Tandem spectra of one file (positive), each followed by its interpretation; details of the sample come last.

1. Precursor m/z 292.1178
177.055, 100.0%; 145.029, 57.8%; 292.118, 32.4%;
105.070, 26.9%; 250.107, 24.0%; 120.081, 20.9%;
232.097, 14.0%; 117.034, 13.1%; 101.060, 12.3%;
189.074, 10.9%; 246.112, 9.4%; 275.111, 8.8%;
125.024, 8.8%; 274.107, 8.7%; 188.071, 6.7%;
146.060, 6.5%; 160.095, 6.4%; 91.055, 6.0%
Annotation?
Likely formula C15H17NO5 ([M+H]+, ion C15H18NO5+). Retention time: 558 s.
Fragment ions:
  292.118 = C15H18NO5+ precursor
  274.107 = C15H16NO4+ (H2O lost)
  250.107 = C13H16NO4+ (C2H2O lost)
  246.112 = C14H16NO3+ (CH2O2 lost)
  232.097 = C13H14NO3+ (C2H4O2 lost)
  188.071 = C11H10NO2+
  177.055 = C10H9O3+
  146.060 = C9H8NO+
  145.029 = C9H5O2+
  125.024 = C6H5O3+
  120.081 = C8H10N+
  117.034 = C8H5O+
  105.070 = C8H9+
  101.060 = C5H9O2+
  91.055 = C7H7+

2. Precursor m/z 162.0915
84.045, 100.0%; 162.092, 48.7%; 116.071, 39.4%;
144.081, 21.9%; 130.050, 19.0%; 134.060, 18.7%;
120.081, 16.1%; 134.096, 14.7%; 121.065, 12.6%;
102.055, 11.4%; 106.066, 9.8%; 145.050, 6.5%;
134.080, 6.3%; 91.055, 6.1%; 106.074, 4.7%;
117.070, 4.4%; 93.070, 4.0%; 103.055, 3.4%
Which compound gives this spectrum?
The ion is C10H12NO+. Retention time: 544 s.
Fragment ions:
  162.092 = C10H12NO+ precursor
  144.081 = C10H10N+ (H2O lost)
  134.096 = C9H12N+ (CO lost)
  134.060 = C8H8NO+ (C2H4 lost)
  121.065 = C8H9O+ (C2H3N lost)
  120.081 = C8H10N+ (C2H2O lost)
  117.070 = C9H9+ (CH3NO lost)
  106.066 = C7H8N+ (C3H4O lost)
  91.055 = C7H7+ (C3H5NO lost)
  84.045 = C4H6NO+ (C6H6 lost)

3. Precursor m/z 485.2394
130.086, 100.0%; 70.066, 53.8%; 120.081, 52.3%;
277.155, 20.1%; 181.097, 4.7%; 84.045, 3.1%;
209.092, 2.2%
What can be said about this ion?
Likely formula C25H32N4O6 ([M+H]+, ion C25H33N4O6+). Retention time: 548 s.
Ranked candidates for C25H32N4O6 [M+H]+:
  COC(=O)C1CCCN1C(=O)C(Cc1ccccc1)NC(=O)C1CCCN1C(=O)C1CCC(=O)N1 (in silico) 18%
  not listed 82%
Fragment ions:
  277.155 = C15H21N2O3+
  181.097 = C9H13N2O2+
  130.086 = C6H12NO2+
  120.081 = C8H10N+
  70.066 = C4H8N+

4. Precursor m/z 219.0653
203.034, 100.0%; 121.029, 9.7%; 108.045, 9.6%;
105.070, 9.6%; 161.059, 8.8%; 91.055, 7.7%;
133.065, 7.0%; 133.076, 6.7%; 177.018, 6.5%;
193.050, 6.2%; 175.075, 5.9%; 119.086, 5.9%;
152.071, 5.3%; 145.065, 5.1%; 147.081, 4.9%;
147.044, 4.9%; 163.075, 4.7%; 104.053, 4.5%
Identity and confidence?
The ion is C12H11O4+. Retention time: 556 s.
Fragment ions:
  203.034 = C11H7O4+ (CH4 lost)
  193.050 = C10H9O4+ (C2H2 lost)
  177.018 = C9H5O4+ (C3H6 lost)
  175.075 = C11H11O2+ (CO2 lost)
  163.075 = C10H11O2+ (C2O2 lost)
  161.059 = C10H9O2+ (C2H2O2 lost)
  147.081 = C10H11O+ (C2O3 lost)
  147.044 = C9H7O2+ (C3H4O2 lost)
  145.065 = C10H9O+ (C2H2O3 lost)
  133.065 = C9H9O+ (C3H2O3 lost)
  121.029 = C7H5O2+ (C5H6O2 lost)
  119.086 = C9H11+ (C3O4 lost)
  105.070 = C8H9+
  91.055 = C7H7+

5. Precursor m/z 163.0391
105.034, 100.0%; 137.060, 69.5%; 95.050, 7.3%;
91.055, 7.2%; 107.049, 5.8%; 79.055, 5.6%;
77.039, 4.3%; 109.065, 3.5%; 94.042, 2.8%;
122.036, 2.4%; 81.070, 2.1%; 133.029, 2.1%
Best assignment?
The ion is C9H7O3+. Retention time: 546 s.
Fragment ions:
  107.049 = C7H7O+ (C2O2 lost)
  105.034 = C7H5O+ (C2H2O2 lost)
  91.055 = C7H7+ (C2O3 lost)
  79.055 = C6H7+ (C3O3 lost)
  77.039 = C6H5+ (C3H2O3 lost)

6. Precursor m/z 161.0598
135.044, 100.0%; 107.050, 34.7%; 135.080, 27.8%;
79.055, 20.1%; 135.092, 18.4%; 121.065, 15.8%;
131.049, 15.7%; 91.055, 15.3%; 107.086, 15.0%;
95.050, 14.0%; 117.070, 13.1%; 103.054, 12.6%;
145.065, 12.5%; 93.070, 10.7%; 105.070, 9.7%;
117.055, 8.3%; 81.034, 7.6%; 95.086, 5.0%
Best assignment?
The ion is C10H9O2+. Retention time: 551 s.
Fragment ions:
  135.044 = C8H7O2+ (C2H2 lost)
  131.049 = C9H7O+ (CH2O lost)
  117.070 = C9H9+ (CO2 lost)
  107.050 = C7H7O+ (C3H2O lost)
  105.070 = C8H9+ (C2O2 lost)
  103.054 = C8H7+ (C2H2O2 lost)
  95.050 = C6H7O+ (C4H2O lost)
  91.055 = C7H7+ (C3H2O2 lost)
  81.034 = C5H5O+ (C5H4O lost)
  79.055 = C6H7+ (C4H2O2 lost)

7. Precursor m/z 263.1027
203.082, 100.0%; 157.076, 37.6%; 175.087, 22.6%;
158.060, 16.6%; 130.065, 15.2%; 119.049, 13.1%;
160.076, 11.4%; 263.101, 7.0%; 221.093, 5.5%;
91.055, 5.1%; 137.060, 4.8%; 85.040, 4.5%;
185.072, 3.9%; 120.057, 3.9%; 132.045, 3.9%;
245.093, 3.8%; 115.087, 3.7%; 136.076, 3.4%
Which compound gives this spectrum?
Likely formula C13H14N2O4 ([M+H]+, ion C13H15N2O4+). Retention time: 524 s.
Fragment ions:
  263.101 = C13H15N2O4+ precursor
  221.093 = C11H13N2O3+ (C2H2O lost)
  203.082 = C11H11N2O2+ (C2H4O2 lost)
  175.087 = C10H11N2O+ (C3H4O3 lost)
  160.076 = C10H10NO+
  158.060 = C10H8NO+
  157.076 = C10H9N2+
  137.060 = C8H9O2+
  130.065 = C9H8N+
  119.049 = C8H7O+
  91.055 = C7H7+
  85.040 = C3H5N2O+

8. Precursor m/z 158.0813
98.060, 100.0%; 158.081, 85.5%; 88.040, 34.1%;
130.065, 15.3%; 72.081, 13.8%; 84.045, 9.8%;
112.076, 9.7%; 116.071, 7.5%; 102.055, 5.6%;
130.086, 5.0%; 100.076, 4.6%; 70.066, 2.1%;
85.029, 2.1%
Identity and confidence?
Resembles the [M+H]+ spectrum of N-acetyl-dl-glutamic acid (CC(=O)NC(CCC(=O)O)C(=O)O, m/z 190.0710); the precursor differs by -O2. Ion C7H12NO3+, neutral C7H11NO3. The link is tentative. Retention time: 516 s.
Fragment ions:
  158.081 = C7H12NO3+ precursor
  130.086 = C6H12NO2+ (CO lost)
  116.071 = C5H10NO2+ (C2H2O lost)
  112.076 = C6H10NO+ (CH2O2 lost)
  102.055 = C4H8NO2+ (C3H4O lost)
  98.060 = C5H8NO+ (C2H4O2 lost)
  88.040 = C3H6NO2+ (C4H6O lost)
  84.045 = C4H6NO+ (C3H6O2 lost)
  72.081 = C4H10N+ (C3H2O3 lost)
  70.066 = C4H8N+ (C3H4O3 lost)

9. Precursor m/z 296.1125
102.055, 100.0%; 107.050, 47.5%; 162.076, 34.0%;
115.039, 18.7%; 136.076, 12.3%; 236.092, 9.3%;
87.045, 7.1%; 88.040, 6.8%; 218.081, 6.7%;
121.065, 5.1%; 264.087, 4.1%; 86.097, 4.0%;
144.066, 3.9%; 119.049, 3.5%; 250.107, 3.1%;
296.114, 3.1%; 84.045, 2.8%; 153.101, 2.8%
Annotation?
Likely formula C14H17NO6 ([M+H]+, ion C14H18NO6+). Retention time: 526 s.
Fragment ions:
  296.114 = C14H18NO6+ precursor
  264.087 = C13H14NO5+ (CH4O lost)
  236.092 = C12H14NO4+ (C2H4O2 lost)
  218.081 = C12H12NO3+ (C2H6O3 lost)
  162.076 = C6H12NO4+
  136.076 = C8H10NO+
  121.065 = C8H9O+
  115.039 = C5H7O3+
  107.050 = C7H7O+
  102.055 = C4H8NO2+
  88.040 = C3H6NO2+
  87.045 = C4H7O2+
  86.097 = C5H12N+

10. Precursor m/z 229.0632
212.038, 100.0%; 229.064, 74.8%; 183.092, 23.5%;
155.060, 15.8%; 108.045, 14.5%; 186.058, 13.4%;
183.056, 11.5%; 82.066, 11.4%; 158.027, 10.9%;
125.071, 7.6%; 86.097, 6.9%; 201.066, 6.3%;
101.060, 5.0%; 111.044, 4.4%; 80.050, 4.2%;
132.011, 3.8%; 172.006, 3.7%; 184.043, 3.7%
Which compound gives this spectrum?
The ion is C9H13N2O3S+. Likely class: Carboxylic acids and derivatives. Retention time: 548 s.
Fragment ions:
  229.064 = C9H13N2O3S+ precursor
  212.038 = C9H10NO3S+ (NH3 lost)
  186.058 = C8H12NO2S+ (HNCO lost)
  158.027 = C6H8NO2S+ (C3H5NO lost)
  125.071 = C6H9N2O+
  111.044 = C6H7O2+
  108.045 = C6H6NO+
  101.060 = C5H9O2+
  82.066 = C5H8N+
  80.050 = C5H6N+

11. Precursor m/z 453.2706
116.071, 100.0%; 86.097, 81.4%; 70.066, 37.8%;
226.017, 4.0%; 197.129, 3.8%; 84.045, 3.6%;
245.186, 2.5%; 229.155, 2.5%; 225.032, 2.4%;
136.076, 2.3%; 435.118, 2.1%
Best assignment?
The ion is C22H37N4O6+. Retention time: 543 s.
Fragment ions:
  116.071 = C5H10NO2+
  86.097 = C5H12N+
  70.066 = C4H8N+

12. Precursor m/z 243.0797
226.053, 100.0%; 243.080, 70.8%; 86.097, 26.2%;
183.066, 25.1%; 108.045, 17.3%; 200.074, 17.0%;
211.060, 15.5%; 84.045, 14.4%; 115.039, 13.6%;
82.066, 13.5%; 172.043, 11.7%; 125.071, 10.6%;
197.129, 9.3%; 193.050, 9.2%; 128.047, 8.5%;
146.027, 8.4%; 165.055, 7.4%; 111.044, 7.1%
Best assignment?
C10H15N2O3S+ fits the precursor and fragments; [M+H]+ of C10H14N2O3S. Structure not assigned. Retention time: 531 s.
Fragment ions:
  243.080 = C10H15N2O3S+ precursor
  226.053 = C10H12NO3S+ (NH3 lost)
  200.074 = C9H14NO2S+ (HNCO lost)
  172.043 = C7H10NO2S+ (C3H5NO lost)
  165.055 = C9H9O3+ (CH6N2S lost)
  146.027 = C5H8NO2S+ (C5H7NO lost)
  125.071 = C6H9N2O+
  115.039 = C5H7O3+
  111.044 = C6H7O2+
  108.045 = C6H6NO+
  86.097 = C5H12N+
  84.045 = C4H6NO+
  82.066 = C5H8N+

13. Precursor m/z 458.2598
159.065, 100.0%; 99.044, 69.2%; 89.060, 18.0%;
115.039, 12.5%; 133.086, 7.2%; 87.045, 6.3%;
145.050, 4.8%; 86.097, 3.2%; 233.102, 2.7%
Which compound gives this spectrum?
Likely formula C19H36O11 ([M+NH4]+, ion C19H40NO11+). Likely class: Carboxylic acids and derivatives. Retention time: 528 s.
Fragment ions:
  159.065 = C7H11O4+
  145.050 = C6H9O4+
  133.086 = C6H13O3+
  115.039 = C5H7O3+
  99.044 = C5H7O2+
  89.060 = C4H9O2+
  87.045 = C4H7O2+

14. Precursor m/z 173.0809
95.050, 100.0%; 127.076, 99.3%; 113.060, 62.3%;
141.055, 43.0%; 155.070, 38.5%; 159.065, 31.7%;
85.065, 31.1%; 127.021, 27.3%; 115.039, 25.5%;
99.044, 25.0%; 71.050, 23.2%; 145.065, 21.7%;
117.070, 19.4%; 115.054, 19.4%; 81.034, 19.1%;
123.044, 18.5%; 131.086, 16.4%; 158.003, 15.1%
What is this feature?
Precursor ion composition C8H13O4+; no structure assigned. Retention time: 533 s.
Fragment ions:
  159.065 = C7H11O4+ (CH2 lost)
  155.070 = C8H11O3+ (H2O lost)
  141.055 = C7H9O3+ (CH4O lost)
  127.076 = C7H11O2+ (CH2O2 lost)
  123.044 = C7H7O2+ (CH6O2 lost)
  115.039 = C5H7O3+ (C3H6O lost)
  113.060 = C6H9O2+ (C2H4O2 lost)
  99.044 = C5H7O2+ (C3H6O2 lost)
  95.050 = C6H7O+ (C2H6O3 lost)
  85.065 = C5H9O+ (C3H4O3 lost)
  81.034 = C5H5O+ (C3H8O3 lost)
  71.050 = C4H7O+

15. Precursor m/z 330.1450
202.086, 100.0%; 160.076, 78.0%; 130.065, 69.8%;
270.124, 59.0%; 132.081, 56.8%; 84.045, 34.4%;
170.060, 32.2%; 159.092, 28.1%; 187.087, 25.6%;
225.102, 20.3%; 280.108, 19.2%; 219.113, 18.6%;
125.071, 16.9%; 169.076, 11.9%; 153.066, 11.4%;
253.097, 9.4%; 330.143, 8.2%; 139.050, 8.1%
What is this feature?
Likely formula C17H19N3O4 ([M+H]+, ion C17H20N3O4+). Likely class: Carboxylic acids and derivatives. Retention time: 549 s.
Fragment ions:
  330.143 = C17H20N3O4+ precursor
  280.108 = C16H14N3O2+ (CH6O2 lost)
  270.124 = C15H16N3O2+ (C2H4O2 lost)
  253.097 = C15H13N2O2+ (C2H7NO2 lost)
  225.102 = C14H13N2O+
  219.113 = C12H15N2O2+
  202.086 = C12H12NO2+
  187.087 = C11H11N2O+
  170.060 = C11H8NO+
  169.076 = C11H9N2+
  160.076 = C10H10NO+
  159.092 = C10H11N2+
  153.066 = C7H9N2O2+
  139.050 = C6H7N2O2+
  132.081 = C9H10N+
  130.065 = C9H8N+
  125.071 = C6H9N2O+
  84.045 = C4H6NO+

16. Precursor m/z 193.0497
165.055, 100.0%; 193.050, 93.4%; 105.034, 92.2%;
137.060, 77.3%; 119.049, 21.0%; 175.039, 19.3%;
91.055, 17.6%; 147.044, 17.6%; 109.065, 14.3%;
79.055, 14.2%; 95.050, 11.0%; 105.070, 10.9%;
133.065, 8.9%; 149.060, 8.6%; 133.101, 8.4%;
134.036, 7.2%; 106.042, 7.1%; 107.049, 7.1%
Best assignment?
The ion is C10H9O4+. Retention time: 545 s.
Fragment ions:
  193.050 = C10H9O4+ precursor
  175.039 = C10H7O3+ (H2O lost)
  165.055 = C9H9O3+ (CO lost)
  149.060 = C9H9O2+ (CO2 lost)
  147.044 = C9H7O2+ (CH2O2 lost)
  137.060 = C8H9O2+ (C2O2 lost)
  119.049 = C8H7O+ (C2H2O3 lost)
  109.065 = C7H9O+ (C3O3 lost)
  107.049 = C7H7O+ (C3H2O3 lost)
  105.070 = C8H9+ (C2O4 lost)
  105.034 = C7H5O+ (C3H4O3 lost)
  95.050 = C6H7O+ (C4H2O3 lost)
  91.055 = C7H7+
  79.055 = C6H7+

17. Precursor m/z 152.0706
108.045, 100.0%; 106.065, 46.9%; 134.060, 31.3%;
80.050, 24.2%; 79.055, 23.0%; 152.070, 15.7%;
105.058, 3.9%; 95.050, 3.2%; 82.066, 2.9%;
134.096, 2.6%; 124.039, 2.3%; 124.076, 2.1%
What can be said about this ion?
The ion is C8H10NO2+. Possibly formed in the source. Retention time: 554 s.
Fragment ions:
  152.070 = C8H10NO2+ precursor
  134.060 = C8H8NO+ (H2O lost)
  108.045 = C6H6NO+ (C2H4O lost)
  106.065 = C7H8N+ (CH2O2 lost)
  80.050 = C5H6N+ (C3H4O2 lost)
  79.055 = C6H7+ (C2H3NO2 lost)

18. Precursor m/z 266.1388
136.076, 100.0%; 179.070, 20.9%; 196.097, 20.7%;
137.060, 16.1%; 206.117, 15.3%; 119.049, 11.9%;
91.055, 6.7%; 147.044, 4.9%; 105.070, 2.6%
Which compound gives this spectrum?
The ion is C14H20NO4+. Likely class: Carboxylic acids and derivatives. Retention time: 551 s.
Fragment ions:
  206.117 = C12H16NO2+ (C2H4O2 lost)
  196.097 = C10H14NO3+ (C4H6O lost)
  179.070 = C10H11O3+ (C4H9NO lost)
  147.044 = C9H7O2+
  137.060 = C8H9O2+
  136.076 = C8H10NO+
  119.049 = C8H7O+
  91.055 = C7H7+

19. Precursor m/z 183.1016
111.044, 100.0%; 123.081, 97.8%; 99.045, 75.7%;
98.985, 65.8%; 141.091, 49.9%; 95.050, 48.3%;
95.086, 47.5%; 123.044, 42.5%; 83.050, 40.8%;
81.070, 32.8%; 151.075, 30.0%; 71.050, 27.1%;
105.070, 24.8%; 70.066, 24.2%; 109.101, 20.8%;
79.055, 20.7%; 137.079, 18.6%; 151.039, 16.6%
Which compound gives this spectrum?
Formula only (level 4): C10H14O3, [M+H]+. Retention time: 559 s.
Fragment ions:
  151.075 = C9H11O2+ (CH4O lost)
  141.091 = C8H13O2+ (C2H2O lost)
  123.081 = C8H11O+ (C2H4O2 lost)
  123.044 = C7H7O2+ (C3H8O lost)
  111.044 = C6H7O2+ (C4H8O lost)
  109.101 = C8H13+ (C2H2O3 lost)
  105.070 = C8H9+ (C2H6O3 lost)
  99.045 = C5H7O2+ (C5H8O lost)
  95.086 = C7H11+ (C3H4O3 lost)
  95.050 = C6H7O+ (C4H8O2 lost)
  83.050 = C5H7O+
  81.070 = C6H9+
  79.055 = C6H7+
  71.050 = C4H7O+

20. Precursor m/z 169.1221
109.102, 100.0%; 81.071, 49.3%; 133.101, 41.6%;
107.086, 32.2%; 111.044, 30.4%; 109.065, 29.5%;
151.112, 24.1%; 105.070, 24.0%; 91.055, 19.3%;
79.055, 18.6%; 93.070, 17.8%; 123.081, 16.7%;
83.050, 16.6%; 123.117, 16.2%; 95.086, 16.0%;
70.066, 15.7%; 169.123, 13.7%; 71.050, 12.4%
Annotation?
Precursor ion composition C10H17O2+; no structure assigned. Retention time: 560 s.
Fragment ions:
  169.123 = C10H17O2+ precursor
  151.112 = C10H15O+ (H2O lost)
  133.101 = C10H13+ (2 H2O lost)
  123.117 = C9H15+ (CH2O2 lost)
  123.081 = C8H11O+ (C2H6O lost)
  111.044 = C6H7O2+ (C4H10 lost)
  109.102 = C8H13+ (C2H4O2 lost)
  109.065 = C7H9O+ (C3H8O lost)
  107.086 = C8H11+ (C2H6O2 lost)
  105.070 = C8H9+ (C2H8O2 lost)
  95.086 = C7H11+ (C3H6O2 lost)
  93.070 = C7H9+ (C3H8O2 lost)
  91.055 = C7H7+ (C3H10O2 lost)
  83.050 = C5H7O+ (C5H10O lost)
  81.071 = C6H9+ (C4H8O2 lost)
  79.055 = C6H7+ (C4H10O2 lost)
  71.050 = C4H7O+ (C6H10O lost)

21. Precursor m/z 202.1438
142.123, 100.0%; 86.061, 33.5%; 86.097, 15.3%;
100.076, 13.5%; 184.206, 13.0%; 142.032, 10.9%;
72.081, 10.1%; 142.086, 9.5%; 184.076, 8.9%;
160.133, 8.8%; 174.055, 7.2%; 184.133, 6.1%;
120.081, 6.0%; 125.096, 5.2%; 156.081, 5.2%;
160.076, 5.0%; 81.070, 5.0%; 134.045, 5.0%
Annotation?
Likely formula C10H19NO3 ([M+H]+, ion C10H20NO3+). Retention time: 537 s.
Fragment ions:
  184.133 = C10H18NO2+ (H2O lost)
  160.133 = C8H18NO2+ (C2H2O lost)
  142.123 = C8H16NO+ (C2H4O2 lost)
  142.086 = C7H12NO2+ (C3H8O lost)
  125.096 = C8H13O+ (C2H7NO2 lost)
  120.081 = C8H10N+ (C2H10O3 lost)
  100.076 = C5H10NO+
  86.097 = C5H12N+
  86.061 = C4H8NO+
  81.070 = C6H9+
  72.081 = C4H10N+

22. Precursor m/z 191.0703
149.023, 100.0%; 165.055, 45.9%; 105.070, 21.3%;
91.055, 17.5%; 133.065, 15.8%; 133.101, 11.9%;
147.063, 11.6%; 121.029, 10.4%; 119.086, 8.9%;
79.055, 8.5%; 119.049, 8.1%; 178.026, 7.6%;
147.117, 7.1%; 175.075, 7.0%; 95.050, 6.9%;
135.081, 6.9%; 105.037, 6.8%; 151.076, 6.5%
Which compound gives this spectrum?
The ion is C11H11O3+. Retention time: 521 s.
Ranked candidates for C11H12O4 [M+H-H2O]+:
  propyl 1,3-benzodioxole-5-carboxylate, CCCOC(=O)c1ccc2c(c1)OCO2 15%
  not listed 85%
Fragment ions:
  165.055 = C9H9O3+ (C2H2 lost)
  149.023 = C8H5O3+ (C3H6 lost)
  135.081 = C9H11O+ (C2O2 lost)
  133.065 = C9H9O+ (C2H2O2 lost)
  121.029 = C7H5O2+ (C4H6O lost)
  119.086 = C9H11+ (C2O3 lost)
  119.049 = C8H7O+ (C3H4O2 lost)
  105.070 = C8H9+ (C3H2O3 lost)
  95.050 = C6H7O+ (C5H4O2 lost)
  91.055 = C7H7+
  79.055 = C6H7+

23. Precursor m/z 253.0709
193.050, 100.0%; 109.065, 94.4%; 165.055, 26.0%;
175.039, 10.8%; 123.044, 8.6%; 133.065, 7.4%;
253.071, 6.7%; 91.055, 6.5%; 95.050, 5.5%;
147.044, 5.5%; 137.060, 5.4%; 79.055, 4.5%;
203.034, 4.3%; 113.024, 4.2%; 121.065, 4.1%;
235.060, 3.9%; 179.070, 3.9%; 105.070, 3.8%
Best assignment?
Likely formula C12H12O6 ([M+H]+, ion C12H13O6+). Retention time: 547 s.
Fragment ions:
  253.071 = C12H13O6+ precursor
  203.034 = C11H7O4+ (CH6O2 lost)
  193.050 = C10H9O4+ (C2H4O2 lost)
  175.039 = C10H7O3+ (C2H6O3 lost)
  165.055 = C9H9O3+ (C3H4O3 lost)
  147.044 = C9H7O2+
  137.060 = C8H9O2+
  133.065 = C9H9O+
  123.044 = C7H7O2+
  121.065 = C8H9O+
  113.024 = C5H5O3+
  109.065 = C7H9O+
  95.050 = C6H7O+
  91.055 = C7H7+
  79.055 = C6H7+

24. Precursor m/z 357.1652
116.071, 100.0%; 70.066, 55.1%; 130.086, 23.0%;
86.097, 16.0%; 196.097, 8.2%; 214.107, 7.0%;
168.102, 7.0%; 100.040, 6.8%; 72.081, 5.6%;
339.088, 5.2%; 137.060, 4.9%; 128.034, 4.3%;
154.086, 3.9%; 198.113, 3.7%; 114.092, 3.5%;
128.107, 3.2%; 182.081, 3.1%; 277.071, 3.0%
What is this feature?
Likely formula C16H24N2O7 ([M+H]+, ion C16H25N2O7+). Likely class: Carboxylic acids and derivatives. Retention time: 550 s.
Fragment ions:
  214.107 = C10H16NO4+
  196.097 = C10H14NO3+
  168.102 = C9H14NO2+
  137.060 = C8H9O2+
  130.086 = C6H12NO2+
  128.034 = C5H6NO3+
  116.071 = C5H10NO2+
  100.040 = C4H6NO2+
  86.097 = C5H12N+
  72.081 = C4H10N+
  70.066 = C4H8N+

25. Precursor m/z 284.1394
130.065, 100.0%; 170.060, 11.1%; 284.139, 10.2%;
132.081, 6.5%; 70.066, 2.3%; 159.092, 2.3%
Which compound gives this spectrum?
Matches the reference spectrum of cyclo(L-Trp-L-Pro). Formula C16H17N3O2, ion [M+H]+, structure C1CCN2C(=O)C(Cc3c[nH]c4ccccc34)NC(=O)C12. Isomers are not excluded. (Organic acids and derivatives / Carboxylic acids and derivatives). Retention time: 542 s.
Fragment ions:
  284.139 = C16H18N3O2+ precursor
  170.060 = C11H8NO+
  159.092 = C10H11N2+ tryptophan immonium
  132.081 = C9H10N+ (*Cc1c[nH]c2ccccc12)
  130.065 = C9H8N+ indolylmethyl (quinolinium)
  70.066 = C4H8N+ pyrrolinium (proline/pyrrolidine immonium)

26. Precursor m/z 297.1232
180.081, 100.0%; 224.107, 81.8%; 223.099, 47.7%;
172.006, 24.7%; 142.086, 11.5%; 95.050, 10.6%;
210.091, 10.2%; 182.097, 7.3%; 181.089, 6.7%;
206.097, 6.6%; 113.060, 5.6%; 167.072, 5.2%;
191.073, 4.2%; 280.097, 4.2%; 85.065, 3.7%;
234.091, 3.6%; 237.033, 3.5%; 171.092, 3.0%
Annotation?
Likely formula C17H16N2O3 ([M+H]+, ion C17H17N2O3+). Likely class: Harmala alkaloids. Retention time: 515 s.
Ranked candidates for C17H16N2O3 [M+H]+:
  Cc1ccc(C2NC(C(=O)O)Cc3c2[nH]c2ccccc32)o1 (in silico) 16%
  not listed 84%
Fragment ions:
  280.097 = C17H14NO3+ (NH3 lost)
  224.107 = C15H14NO+ (C2H3NO2 lost)
  223.099 = C15H13NO+•
  210.091 = C14H12NO+ (C3H5NO2 lost)
  206.097 = C15H12N+ (C2H5NO3 lost)
  182.097 = C13H12N+
  180.081 = C13H10N+
  142.086 = C7H12NO2+
  113.060 = C6H9O2+
  95.050 = C6H7O+

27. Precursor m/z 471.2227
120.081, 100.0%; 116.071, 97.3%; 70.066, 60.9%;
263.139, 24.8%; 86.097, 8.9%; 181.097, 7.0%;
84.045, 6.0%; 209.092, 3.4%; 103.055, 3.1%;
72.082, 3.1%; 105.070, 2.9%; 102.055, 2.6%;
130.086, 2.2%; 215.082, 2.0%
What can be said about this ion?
Likely formula C24H30N4O6 ([M+H]+, ion C24H31N4O6+). Likely class: Polypeptides. Retention time: 549 s.
Ranked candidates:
  O=C1CCC(C(=O)N2CCCC2C(=O)NC(Cc2ccccc2)C(=O)N2CCCC2C(=O)O)N1 as [M+H]+ (in silico) 7%
  O=C1CCC(C(=O)N2CCCC2C(=O)N2CCCC2C(=O)NC(Cc2ccccc2)C(=O)O)N1 as [M+H]+ (in silico) 5%
  NC(CCC(=O)O)C(=O)N1CCCC1C(=O)NC(Cc1ccccc1)C(=O)N1CCCC1C(=O)O as [M+H-H2O]+ (in silico) 3%
  not listed 85%
Fragment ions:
  263.139 = C14H19N2O3+
  181.097 = C9H13N2O2+
  120.081 = C8H10N+
  116.071 = C5H10NO2+
  86.097 = C5H12N+
  84.045 = C4H6NO+
  70.066 = C4H8N+

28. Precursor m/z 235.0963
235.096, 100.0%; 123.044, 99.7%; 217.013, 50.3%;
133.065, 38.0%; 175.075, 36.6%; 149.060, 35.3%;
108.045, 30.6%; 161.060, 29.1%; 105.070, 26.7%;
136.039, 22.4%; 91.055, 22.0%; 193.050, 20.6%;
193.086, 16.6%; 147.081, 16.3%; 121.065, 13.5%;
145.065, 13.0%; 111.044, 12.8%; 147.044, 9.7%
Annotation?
The ion is C13H15O4+. Retention time: 534 s.
Fragment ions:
  235.096 = C13H15O4+ precursor
  193.086 = C11H13O3+ (C2H2O lost)
  193.050 = C10H9O4+ (C3H6 lost)
  175.075 = C11H11O2+ (C2H4O2 lost)
  161.060 = C10H9O2+ (C3H6O2 lost)
  149.060 = C9H9O2+ (C4H6O2 lost)
  147.081 = C10H11O+ (C3H4O3 lost)
  147.044 = C9H7O2+ (C4H8O2 lost)
  145.065 = C10H9O+ (C3H6O3 lost)
  133.065 = C9H9O+
  123.044 = C7H7O2+
  121.065 = C8H9O+
  111.044 = C6H7O2+
  105.070 = C8H9+
  91.055 = C7H7+

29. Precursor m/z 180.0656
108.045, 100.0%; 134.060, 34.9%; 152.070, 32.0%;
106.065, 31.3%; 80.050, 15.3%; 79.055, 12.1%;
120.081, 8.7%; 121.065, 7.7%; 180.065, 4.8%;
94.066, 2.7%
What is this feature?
The ion is C9H10NO3+. Retention time: 553 s.
Ranked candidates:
  2-[2-formyl-5-(hydroxymethyl)pyrrol-1-yl]propanoic acid, CC(C(=O)O)n1c(C=O)ccc1CO as [M+H-H2O]+ (in silico) 17%
  CC1C(=O)OCc2ccc(C=O)n21 as [M+H]+ 4%
  not listed 79%
Fragment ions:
  180.065 = C9H10NO3+ precursor
  152.070 = C8H10NO2+ (CO lost)
  134.060 = C8H8NO+ (CH2O2 lost)
  121.065 = C8H9O+ (CHNO2 lost)
  108.045 = C6H6NO+ (C3H4O2 lost)
  106.065 = C7H8N+ (C2H2O3 lost)
  80.050 = C5H6N+
  79.055 = C6H7+

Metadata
Organism listed for the study: Streptomyces
Mass spectrometer: Q Exactive
Extract: methanol
Genotype: wild type
Title: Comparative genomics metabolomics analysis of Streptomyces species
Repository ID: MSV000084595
